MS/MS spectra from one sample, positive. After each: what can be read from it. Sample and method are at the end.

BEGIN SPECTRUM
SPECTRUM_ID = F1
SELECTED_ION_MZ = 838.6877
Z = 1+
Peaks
(565.4807 100) = C35H65O5+
(551.4990 51) = C35H67O4+
(493.4231 21) = C31H57O4+
(579.5251 13)
(523.4699 10) = C33H63O4+
(821.7178 10)
(537.4512 9) = C33H61O5+
(593.5097 8) = C37H69O5+
(595.4706 5) = C39H63O4+
(578.5185 5)
END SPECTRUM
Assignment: Likely formula C53H88O6 ([M+NH4]+, ion C53H92NO6+). Class: Glycerolipids. (p = 0.98). RT = 572 s

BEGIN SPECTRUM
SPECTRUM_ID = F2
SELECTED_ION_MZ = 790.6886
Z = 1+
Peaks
(519.4393 100) = C33H59O4+
(790.6886 91) = C49H92NO6+ (precursor)
(547.4701 74) = C35H63O4+
(491.4088 53) = C31H55O4+
(493.4240 41) = C31H57O4+
(575.5020 38) = C37H67O4+
(573.4860 26) = C37H65O4+
(521.4535 15) = C33H61O4+
(603.5327 15) = C39H71O4+
(773.6630 13) = C49H89O6+ (loss of NH3)
END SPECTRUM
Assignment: triacylglycerol; TG 46:3; C49H88O6; [M+NH4]+. Sum composition; the individual chains are not resolved. RT = 576 s

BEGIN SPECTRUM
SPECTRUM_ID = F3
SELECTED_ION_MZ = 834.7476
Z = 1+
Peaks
(549.4856 100) = C35H65O4+
(817.7322 29) = C52H97O6+ (loss of NH3)
(521.4562 20) = C33H61O4+
(523.4694 19) = C33H63O4+
(535.4877 12)
(551.4997 12) = C35H67O4+
(547.4698 10) = C35H63O4+
(88.1130 10) = C5H14N+
(575.5010 8) = C37H67O4+
(577.5126 8)
END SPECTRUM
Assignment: Lipid: TG 49:2 (C52H96O6, [M+NH4]+). Only the total of carbons and double bonds is known. RT = 576 s

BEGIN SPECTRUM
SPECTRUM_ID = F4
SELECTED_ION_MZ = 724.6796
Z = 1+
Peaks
(689.6397 100) = C45H85O4+ (loss of H2O + NH3)
(724.6760 45) = C45H90NO5+ (precursor)
(425.3973 35) = C27H53O3+
(339.2874 27) = C21H39O3+
(707.6476 7)
(453.4272 4)
(311.2577 3)
(451.4113 3)
(313.2747 2)
END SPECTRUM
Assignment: Fragments are those of a diacylglycerol. Mass fits DG 18:1_24:0, C45H86O5, as [M+NH4]+. RT = 578 s

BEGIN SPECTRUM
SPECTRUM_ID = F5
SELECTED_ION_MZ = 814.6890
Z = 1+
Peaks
(814.6870 100) = C51H92NO6+ (precursor)
(545.4538 66) = C35H61O4+
(543.4377 11) = C35H59O4+
(547.4686 8) = C35H63O4+
(491.4056 8) = C31H55O4+
(573.4837 8) = C37H65O4+
(797.6570 5)
(571.4688 5) = C37H63O4+
(517.4189 4)
(519.4362 3) = C33H59O4+
END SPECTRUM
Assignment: Level 3: TG 48:5 | C51H88O6 | [M+NH4]+. RT = 579 s

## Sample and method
Species: Homo sapiens
Time: 24 hours
Dose: 200 uM
Genotype: TM6SF2 wild type overexpression
Strain: HuH-7_Lok
Method: positive mode QTOF
Material: cells
Medium: delipidated serum DMEM
Treatment: BSA-oleic acid
Title: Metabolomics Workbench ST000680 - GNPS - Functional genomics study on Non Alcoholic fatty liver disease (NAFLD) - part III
